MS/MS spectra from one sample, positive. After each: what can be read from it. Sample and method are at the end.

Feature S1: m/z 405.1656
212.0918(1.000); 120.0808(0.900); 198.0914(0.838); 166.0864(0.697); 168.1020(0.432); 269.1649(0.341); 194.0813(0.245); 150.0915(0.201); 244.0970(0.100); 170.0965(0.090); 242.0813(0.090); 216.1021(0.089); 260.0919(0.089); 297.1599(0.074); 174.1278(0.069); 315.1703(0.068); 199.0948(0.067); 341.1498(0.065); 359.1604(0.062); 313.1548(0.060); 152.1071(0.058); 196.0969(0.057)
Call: Likely formula C20H24N2O7 ([M+H]+, ion C20H25N2O7+). Likely class: Carboxylic acids and derivatives. Elutes at 229 s.
Assigned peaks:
m/z 359.1604 C19H23N2O5+ loss of CH2O2
m/z 341.1498 C19H21N2O4+ loss of CH2O2 + H2O
m/z 315.1703 C18H23N2O3+ loss of C2H2O4
m/z 313.1548 C18H21N2O3+ loss of C2H4O4
m/z 297.1599 C18H21N2O2+ loss of C2H4O5
m/z 269.1649 C17H21N2O+ loss of C3H4O6
m/z 260.0919 C14H14NO4+ loss of C6H11NO3
m/z 244.0970 C14H14NO3+ loss of C6H11NO4
m/z 242.0813 C14H12NO3+ loss of C6H13NO4
m/z 216.1021 C13H14NO2+ loss of C7H11NO5
m/z 212.0918 C10H14NO4+ loss of C10H11NO3
m/z 198.0914 C13H12NO+
m/z 196.0969 C10H14NO3+
m/z 194.0813 C10H12NO3+
m/z 174.1278 C12H16N+
m/z 170.0965 C12H12N+
m/z 168.1020 C9H14NO2+
m/z 166.0864 C9H12NO2+
m/z 152.1071 C9H14NO+
m/z 150.0915 C9H12NO+

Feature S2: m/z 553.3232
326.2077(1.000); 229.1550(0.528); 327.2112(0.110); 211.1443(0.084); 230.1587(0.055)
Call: Likely formula C27H44N4O8 ([M+H]+, ion C27H45N4O8+). Likely class: Polypeptides. Elutes at 242 s.
Assigned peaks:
m/z 326.2077 C16H28N3O4+
m/z 229.1550 C11H21N2O3+
m/z 211.1443 C11H19N2O2+

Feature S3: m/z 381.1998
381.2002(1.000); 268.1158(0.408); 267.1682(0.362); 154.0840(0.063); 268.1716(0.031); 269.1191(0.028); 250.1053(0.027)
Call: Likely formula C17H30N2O6 ([M+Na]+, ion C17H30N2NaO6+). Likely class: Carboxylic acids and derivatives. Elutes at 244 s.
Ranked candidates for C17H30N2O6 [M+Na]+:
CC(C)CC(NC(=O)C(CC(C)C)NC(=O)CCCC(=O)O)C(=O)O (in silico), p=0.14
CCC(C)C(NC(=O)C(CC(C)C)NC(=O)CCCC(=O)O)C(=O)O (in silico), p=0.03
something else, p=0.83
Assigned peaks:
m/z 381.2002 C17H30N2NaO6+ precursor
m/z 268.1158 C11H19NNaO5+ loss of C6H11NO
m/z 267.1682 C12H24N2NaO3+ loss of C5H6O3
m/z 250.1053 C11H17NNaO4+ loss of C6H13NO2
m/z 154.0840 C6H13NNaO2+

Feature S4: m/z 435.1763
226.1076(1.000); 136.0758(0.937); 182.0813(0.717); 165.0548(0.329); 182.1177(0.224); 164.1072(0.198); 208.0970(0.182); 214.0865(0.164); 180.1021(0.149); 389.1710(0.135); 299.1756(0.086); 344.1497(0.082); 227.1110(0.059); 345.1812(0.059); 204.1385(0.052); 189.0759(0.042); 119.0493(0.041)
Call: Likely formula C21H26N2O8 ([M+H]+, ion C21H27N2O8+). Elutes at 218 s.
Assigned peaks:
m/z 389.1710 C20H25N2O6+ loss of CH2O2
m/z 345.1812 C19H25N2O4+ loss of C2H2O4
m/z 344.1497 C19H22NO5+ loss of C2H5NO3
m/z 299.1756 C18H23N2O2+ loss of C3H4O6
m/z 226.1076 C11H16NO4+
m/z 214.0865 C13H12NO2+
m/z 208.0970 C11H14NO3+
m/z 204.1385 C13H18NO+
m/z 189.0759 C8H13O5+
m/z 182.1177 C10H16NO2+
m/z 182.0813 C9H12NO3+
m/z 180.1021 C10H14NO2+
m/z 165.0548 C9H9O3+
m/z 164.1072 C10H14NO+
m/z 136.0758 C8H10NO+
m/z 119.0493 C8H7O+

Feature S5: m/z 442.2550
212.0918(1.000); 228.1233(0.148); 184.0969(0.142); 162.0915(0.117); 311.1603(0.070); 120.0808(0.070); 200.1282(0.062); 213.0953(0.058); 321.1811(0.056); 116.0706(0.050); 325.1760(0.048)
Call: Likely formula C21H35N3O7 ([M+H]+, ion C21H36N3O7+). Elutes at 218 s.
Assigned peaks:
m/z 325.1760 C16H25N2O5+ loss of C5H11NO2
m/z 321.1811 C17H25N2O4+ loss of C4H11NO3
m/z 311.1603 C15H23N2O5+ loss of C6H13NO2
m/z 228.1233 C11H18NO4+
m/z 212.0918 C10H14NO4+
m/z 200.1282 C10H18NO3+
m/z 184.0969 C9H14NO3+
m/z 162.0915 C10H12NO+
m/z 116.0706 C5H10NO2+

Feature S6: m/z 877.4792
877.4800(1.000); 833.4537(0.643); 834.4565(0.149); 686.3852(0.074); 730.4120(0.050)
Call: Likely formula C43H66N8O10 ([M+Na]+, ion C43H66N8NaO10+). Elutes at 226 s.

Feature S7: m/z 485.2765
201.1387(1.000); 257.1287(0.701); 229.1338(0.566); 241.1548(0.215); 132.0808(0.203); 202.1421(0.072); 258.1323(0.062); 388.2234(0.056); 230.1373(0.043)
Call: Likely formula C26H36N4O5 ([M+H]+, ion C26H37N4O5+). Likely class: Carboxylic acids and derivatives. Elutes at 219 s.
Assigned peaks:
m/z 388.2234 C21H30N3O4+ loss of C5H7NO
m/z 257.1287 C15H17N2O2+
m/z 241.1548 C12H21N2O3+
m/z 229.1338 C14H17N2O+
m/z 201.1387 C13H17N2+
m/z 132.0808 C9H10N+

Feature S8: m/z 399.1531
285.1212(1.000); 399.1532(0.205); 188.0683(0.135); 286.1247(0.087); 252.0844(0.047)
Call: Likely formula C19H24N2O6 ([M+Na]+, ion C19H24N2NaO6+). Elutes at 216 s.
Assigned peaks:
m/z 399.1532 C19H24N2NaO6+ precursor
m/z 285.1212 C14H18N2NaO3+ loss of C5H6O3
m/z 252.0844 C10H15NNaO5+ loss of C9H9NO
m/z 188.0683 C9H11NNaO2+

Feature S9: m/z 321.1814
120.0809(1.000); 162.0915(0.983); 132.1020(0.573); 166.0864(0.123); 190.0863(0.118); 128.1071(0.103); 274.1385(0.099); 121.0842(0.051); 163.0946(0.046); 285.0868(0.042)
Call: The ion is C17H25N2O4+. May be an in-source fragment. Elutes at 243 s.
Assigned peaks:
m/z 190.0863 C11H12NO2+ loss of C6H13NO2
m/z 166.0864 C9H12NO2+ loss of C8H13NO2
m/z 162.0915 C10H12NO+ loss of C7H13NO3
m/z 132.1020 C6H14NO2+ loss of C11H11NO2
m/z 128.1071 C7H14NO+ loss of C10H11NO3

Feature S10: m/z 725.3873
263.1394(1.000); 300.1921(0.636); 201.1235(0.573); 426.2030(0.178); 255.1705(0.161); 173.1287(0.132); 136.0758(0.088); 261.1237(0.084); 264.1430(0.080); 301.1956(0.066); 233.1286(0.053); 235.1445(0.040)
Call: Likely formula C37H52N6O9 ([M+H]+, ion C37H53N6O9+). Likely class: Carboxylic acids and derivatives. Elutes at 233 s.
Ranked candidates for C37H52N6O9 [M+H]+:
CC(C)CC(NC(=O)C(N)CO)C(=O)NC(C(=O)NC(Cc1ccc(O)cc1)C(=O)N1CCCC1C(=O)NC(Cc1ccccc1)C(=O)O)C(C)C (in silico), p=0.10
something else, p=0.90
Assigned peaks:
m/z 426.2030 C23H28N3O5+
m/z 300.1921 C14H26N3O4+
m/z 263.1394 C14H19N2O3+
m/z 261.1237 C14H17N2O3+
m/z 255.1705 C13H23N2O3+
m/z 235.1445 C13H19N2O2+
m/z 233.1286 C13H17N2O2+
m/z 201.1235 C9H17N2O3+
m/z 173.1287 C8H17N2O2+
m/z 136.0758 C8H10NO+

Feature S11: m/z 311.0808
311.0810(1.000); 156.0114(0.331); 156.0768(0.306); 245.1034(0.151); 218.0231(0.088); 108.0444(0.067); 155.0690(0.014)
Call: Sulfadimethoxine, C12H14N4O4S, [M+H]+, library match (level 2). SMILES COc1cc(NS(=O)(=O)c2ccc(N)cc2)nc(OC)n1. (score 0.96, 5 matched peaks). Elutes at 232 s.
Assigned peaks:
m/z 311.0810 C12H15N4O4S+ precursor
m/z 245.1034 C12H13N4O2+ loss of H2O2S
m/z 218.0231 C6H8N3O4S+ from *S(=O)(=O)Nc1cc(OC)nc(OC)n1
m/z 156.0768 C6H10N3O2+ from *Nc1cc(OC)nc(OC)n1
m/z 156.0114 C6H6NO2S+ from *S(=O)(=O)c1ccc(N)cc1
m/z 108.0444 C6H6NO+

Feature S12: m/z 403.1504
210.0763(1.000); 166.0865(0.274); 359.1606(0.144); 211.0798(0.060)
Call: Likely formula C20H22N2O7 ([M+H]+, ion C20H23N2O7+). Likely class: Carboxylic acids and derivatives. Elutes at 250 s.
Assigned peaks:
m/z 359.1606 C19H23N2O5+ loss of CO2
m/z 210.0763 C10H12NO4+ loss of C10H11NO3
m/z 166.0865 C9H12NO2+

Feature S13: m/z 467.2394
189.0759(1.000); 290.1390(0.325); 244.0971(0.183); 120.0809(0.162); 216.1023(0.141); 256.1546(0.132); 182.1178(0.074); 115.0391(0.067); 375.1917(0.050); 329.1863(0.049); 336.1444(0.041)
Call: Likely formula C23H34N2O8 ([M+H]+, ion C23H35N2O8+). Elutes at 249 s.
Assigned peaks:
m/z 375.1917 C20H27N2O5+ loss of C3H8O3
m/z 336.1444 C17H22NO6+ loss of C6H13NO2
m/z 329.1863 C19H25N2O3+ loss of C4H10O5
m/z 290.1390 C16H20NO4+ loss of C7H15NO4
m/z 256.1546 C13H22NO4+
m/z 244.0971 C14H14NO3+
m/z 216.1023 C13H14NO2+
m/z 189.0759 C8H13O5+
m/z 182.1178 C10H16NO2+
m/z 115.0391 C5H7O3+

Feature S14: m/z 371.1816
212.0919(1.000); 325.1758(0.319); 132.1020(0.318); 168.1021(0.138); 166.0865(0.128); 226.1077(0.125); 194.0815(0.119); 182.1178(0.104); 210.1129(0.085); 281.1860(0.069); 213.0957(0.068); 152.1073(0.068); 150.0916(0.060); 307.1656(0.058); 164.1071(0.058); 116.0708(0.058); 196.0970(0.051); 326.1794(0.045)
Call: Likely formula C17H26N2O7 ([M+H]+, ion C17H27N2O7+). Likely class: Carboxylic acids and derivatives. Elutes at 244 s.
Assigned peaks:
m/z 325.1758 C16H25N2O5+ loss of CH2O2
m/z 307.1656 C16H23N2O4+ loss of CH2O2 + H2O
m/z 281.1860 C15H25N2O3+ loss of C2H2O4
m/z 226.1077 C11H16NO4+ loss of C6H11NO3
m/z 212.0919 C10H14NO4+ loss of C7H13NO3
m/z 210.1129 C11H16NO3+ loss of C6H11NO4
m/z 196.0970 C10H14NO3+ loss of C7H13NO4
m/z 194.0815 C10H12NO3+ loss of C7H15NO4
m/z 182.1178 C10H16NO2+ loss of C7H11NO5
m/z 168.1021 C9H14NO2+
m/z 166.0865 C9H12NO2+
m/z 164.1071 C10H14NO+
m/z 152.1073 C9H14NO+
m/z 150.0916 C9H12NO+
m/z 132.1020 C6H14NO2+
m/z 116.0708 C5H10NO2+

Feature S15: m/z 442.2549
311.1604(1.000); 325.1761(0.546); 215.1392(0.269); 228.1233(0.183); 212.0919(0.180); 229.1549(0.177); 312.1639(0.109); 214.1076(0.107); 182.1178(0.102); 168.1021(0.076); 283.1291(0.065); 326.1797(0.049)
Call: Likely formula C21H35N3O7 ([M+H]+, ion C21H36N3O7+). Likely class: Carboxylic acids and derivatives. Elutes at 243 s.
Assigned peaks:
m/z 325.1761 C16H25N2O5+ loss of C5H11NO2
m/z 311.1604 C15H23N2O5+ loss of C6H13NO2
m/z 283.1291 C13H19N2O5+ loss of C8H17NO2
m/z 229.1549 C11H21N2O3+
m/z 228.1233 C11H18NO4+
m/z 215.1392 C10H19N2O3+
m/z 214.1076 C10H16NO4+
m/z 212.0919 C10H14NO4+
m/z 182.1178 C10H16NO2+
m/z 168.1021 C9H14NO2+

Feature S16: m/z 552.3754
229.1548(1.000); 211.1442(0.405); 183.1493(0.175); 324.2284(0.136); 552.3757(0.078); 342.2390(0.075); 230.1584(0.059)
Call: Likely formula C28H49N5O6 ([M+H]+, ion C28H50N5O6+). Likely class: Carboxylic acids and derivatives. Elutes at 228 s.
Ranked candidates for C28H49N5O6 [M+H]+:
CC(C)CC(N)C(=O)N1CCCC1C(=O)NC(CC(C)C)C(=O)N1CCCC1C(=O)NC(CC(C)C)C(=O)O, p=0.33
CCC(C)C(N)C(=O)N1CCCC1C(=O)NC(C(=O)N1CCCC1C(=O)NC(C(=O)O)C(C)CC)C(C)CC (in silico), p=0.10
something else, p=0.57
Assigned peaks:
m/z 552.3757 C28H50N5O6+ precursor
m/z 342.2390 C17H32N3O4+
m/z 324.2284 C17H30N3O3+
m/z 229.1548 C11H21N2O3+
m/z 211.1442 C11H19N2O2+
m/z 183.1493 C10H19N2O+

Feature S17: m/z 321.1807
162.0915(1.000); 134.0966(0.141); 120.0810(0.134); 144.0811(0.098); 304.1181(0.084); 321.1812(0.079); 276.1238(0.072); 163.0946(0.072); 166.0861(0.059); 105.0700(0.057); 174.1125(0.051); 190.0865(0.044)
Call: Likely formula C17H24N2O4 ([M+H]+, ion C17H25N2O4+). Likely class: Carboxylic acids and derivatives. Elutes at 217 s.
Assigned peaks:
m/z 321.1812 C17H25N2O4+ precursor
m/z 276.1238 C15H18NO4+ loss of C2H7N
m/z 190.0865 C11H12NO2+ loss of C6H13NO2
m/z 174.1125 C8H16NO3+ loss of C9H9NO
m/z 166.0861 C9H12NO2+ loss of C8H13NO2
m/z 162.0915 C10H12NO+ loss of C7H13NO3
m/z 144.0811 C10H10N+ loss of C7H15NO4
m/z 134.0966 C9H12N+ loss of C8H13NO4
m/z 105.0700 C8H9+

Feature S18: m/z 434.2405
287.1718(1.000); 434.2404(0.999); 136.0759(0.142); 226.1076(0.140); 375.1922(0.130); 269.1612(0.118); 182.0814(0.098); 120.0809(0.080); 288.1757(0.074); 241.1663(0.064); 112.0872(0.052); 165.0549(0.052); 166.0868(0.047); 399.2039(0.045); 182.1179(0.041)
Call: Likely formula C21H31N5O5 ([M+H]+, ion C21H32N5O5+). Likely class: Carboxylic acids and derivatives. Elutes at 248 s.
Assigned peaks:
m/z 434.2404 C21H32N5O5+ precursor
m/z 399.2039 C21H27N4O4+ loss of H2O + NH3
m/z 375.1922 C20H27N2O5+ loss of CH5N3
m/z 287.1718 C12H23N4O4+ loss of C9H9NO
m/z 269.1612 C12H21N4O3+ loss of C9H11NO2
m/z 241.1663 C11H21N4O2+ loss of C10H11NO3
m/z 226.1076 C11H16NO4+
m/z 182.1179 C10H16NO2+
m/z 182.0814 C9H12NO3+
m/z 166.0868 C9H12NO2+
m/z 165.0549 C9H9O3+
m/z 136.0759 C8H10NO+
m/z 112.0872 C5H10N3+

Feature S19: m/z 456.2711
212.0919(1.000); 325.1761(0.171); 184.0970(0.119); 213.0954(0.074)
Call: Likely formula C22H37N3O7 ([M+H]+, ion C22H38N3O7+). Elutes at 239 s.
Assigned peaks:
m/z 325.1761 C16H25N2O5+ loss of C6H13NO2
m/z 212.0919 C10H14NO4+
m/z 184.0970 C9H14NO3+

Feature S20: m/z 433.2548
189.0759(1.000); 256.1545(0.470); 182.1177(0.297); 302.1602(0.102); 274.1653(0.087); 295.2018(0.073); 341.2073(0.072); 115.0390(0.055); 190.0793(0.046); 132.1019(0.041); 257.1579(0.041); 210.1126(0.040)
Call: Likely formula C20H36N2O8 ([M+H]+, ion C20H37N2O8+). Likely class: Carboxylic acids and derivatives. Elutes at 222 s.
Assigned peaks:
m/z 341.2073 C17H29N2O5+ loss of C3H8O3
m/z 302.1602 C14H24NO6+ loss of C6H13NO2
m/z 295.2018 C16H27N2O3+ loss of C4H10O5
m/z 274.1653 C13H24NO5+ loss of C7H13NO3
m/z 256.1545 C13H22NO4+ loss of C7H15NO4
m/z 210.1126 C11H16NO3+
m/z 189.0759 C8H13O5+
m/z 182.1177 C10H16NO2+
m/z 132.1019 C6H14NO2+
m/z 115.0390 C5H7O3+

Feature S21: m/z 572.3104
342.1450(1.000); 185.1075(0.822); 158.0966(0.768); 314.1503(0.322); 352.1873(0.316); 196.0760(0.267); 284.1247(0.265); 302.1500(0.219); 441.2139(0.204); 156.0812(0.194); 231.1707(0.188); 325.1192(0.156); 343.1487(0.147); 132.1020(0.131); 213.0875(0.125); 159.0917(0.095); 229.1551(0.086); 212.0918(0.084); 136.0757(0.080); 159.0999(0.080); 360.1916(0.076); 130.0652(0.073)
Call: Likely formula C29H41N5O7 ([M+H]+, ion C29H42N5O7+). Elutes at 236 s.
Assigned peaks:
m/z 441.2139 C23H29N4O5+ loss of C6H13NO2
m/z 360.1916 C19H26N3O4+
m/z 352.1873 C17H26N3O5+
m/z 342.1450 C18H20N3O4+
m/z 325.1192 C18H17N2O4+
m/z 314.1503 C17H20N3O3+
m/z 302.1500 C16H20N3O3+
m/z 284.1247 C12H18N3O5+
m/z 231.1707 C11H23N2O3+
m/z 229.1551 C11H21N2O3+
m/z 213.0875 C9H13N2O4+
m/z 212.0918 C10H14NO4+
m/z 196.0760 C13H10NO+
m/z 185.1075 C12H13N2+
m/z 159.0917 C10H11N2+
m/z 158.0966 C11H12N+
m/z 156.0812 C11H10N+
m/z 136.0757 C8H10NO+
m/z 132.1020 C6H14NO2+
m/z 130.0652 C9H8N+

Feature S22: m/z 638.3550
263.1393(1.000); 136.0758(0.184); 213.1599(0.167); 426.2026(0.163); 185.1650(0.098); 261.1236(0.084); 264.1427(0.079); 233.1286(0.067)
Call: Likely formula C34H47N5O7 ([M+H]+, ion C34H48N5O7+). Likely class: Polypeptides. Elutes at 227 s.
Assigned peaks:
m/z 426.2026 C23H28N3O5+
m/z 263.1393 C14H19N2O3+
m/z 261.1236 C14H17N2O3+
m/z 233.1286 C13H17N2O2+
m/z 213.1599 C11H21N2O2+
m/z 185.1650 C10H21N2O+
m/z 136.0758 C8H10NO+

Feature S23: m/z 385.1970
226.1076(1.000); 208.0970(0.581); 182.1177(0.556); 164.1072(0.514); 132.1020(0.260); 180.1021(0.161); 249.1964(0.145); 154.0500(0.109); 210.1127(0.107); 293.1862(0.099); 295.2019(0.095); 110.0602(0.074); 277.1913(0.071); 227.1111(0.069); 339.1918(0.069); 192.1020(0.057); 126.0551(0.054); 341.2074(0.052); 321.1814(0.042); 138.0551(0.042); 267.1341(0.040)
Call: Likely formula C18H28N2O7 ([M+H]+, ion C18H29N2O7+). Likely class: Carboxylic acids and derivatives. Elutes at 245 s.
Assigned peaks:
m/z 341.2074 C17H29N2O5+ loss of CO2
m/z 339.1918 C17H27N2O5+ loss of CH2O2
m/z 321.1814 C17H25N2O4+ loss of CH2O2 + H2O
m/z 295.2019 C16H27N2O3+ loss of C2H2O4
m/z 293.1862 C16H25N2O3+ loss of C2H4O4
m/z 277.1913 C16H25N2O2+ loss of C2H4O5
m/z 267.1341 C13H19N2O4+ loss of C5H10O3
m/z 249.1964 C15H25N2O+ loss of C3H4O6
m/z 226.1076 C11H16NO4+ loss of C7H13NO3
m/z 210.1127 C11H16NO3+ loss of C7H13NO4
m/z 208.0970 C11H14NO3+ loss of C7H15NO4
m/z 192.1020 C11H14NO2+ loss of C7H15NO5
m/z 182.1177 C10H16NO2+
m/z 180.1021 C10H14NO2+
m/z 164.1072 C10H14NO+
m/z 154.0500 C7H8NO3+
m/z 138.0551 C7H8NO2+
m/z 132.1020 C6H14NO2+
m/z 126.0551 C6H8NO2+
m/z 110.0602 C6H8NO+

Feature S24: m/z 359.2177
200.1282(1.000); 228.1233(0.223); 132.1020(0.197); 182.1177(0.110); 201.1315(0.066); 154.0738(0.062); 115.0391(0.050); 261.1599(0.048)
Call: Likely formula C17H30N2O6 ([M+H]+, ion C17H31N2O6+). Likely class: Carboxylic acids and derivatives. Elutes at 227 s.
Assigned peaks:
m/z 261.1599 C15H21N2O2+ loss of C2H10O4
m/z 228.1233 C11H18NO4+ loss of C6H13NO2
m/z 200.1282 C10H18NO3+ loss of C7H13NO3
m/z 182.1177 C10H16NO2+ loss of C7H15NO4
m/z 132.1020 C6H14NO2+
m/z 115.0391 C5H7O3+

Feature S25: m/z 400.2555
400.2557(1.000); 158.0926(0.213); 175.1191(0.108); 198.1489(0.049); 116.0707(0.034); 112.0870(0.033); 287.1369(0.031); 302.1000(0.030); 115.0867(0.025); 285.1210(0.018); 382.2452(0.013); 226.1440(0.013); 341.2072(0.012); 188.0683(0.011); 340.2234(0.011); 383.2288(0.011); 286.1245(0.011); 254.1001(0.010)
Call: Likely formula C18H33N5O5 ([M+H]+, ion C18H34N5O5+). Elutes at 227 s.
Assigned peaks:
m/z 400.2557 C18H34N5O5+ precursor
m/z 383.2288 C18H31N4O5+ loss of NH3
m/z 382.2452 C18H32N5O4+ loss of H2O
m/z 341.2072 C17H29N2O5+ loss of CH5N3
m/z 340.2234 C17H30N3O4+ loss of CH4N2O
m/z 226.1440 C12H20NO3+ loss of C6H14N4O2
m/z 198.1489 C11H20NO2+
m/z 175.1191 C6H15N4O2+
m/z 158.0926 C6H12N3O2+
m/z 116.0707 C5H10NO2+
m/z 115.0867 C5H11N2O+
m/z 112.0870 C5H10N3+

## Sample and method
Organism: Paenibacillus sp. OV031
Instrument: Q Exactive
Material: culture supernatant
Extract: methanol-water (1:1)
Method: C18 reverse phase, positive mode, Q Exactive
Medium: R2A
Strain: Paenibacillus sp. OV031
Project: Populus trees 153 microbial isolates
Repository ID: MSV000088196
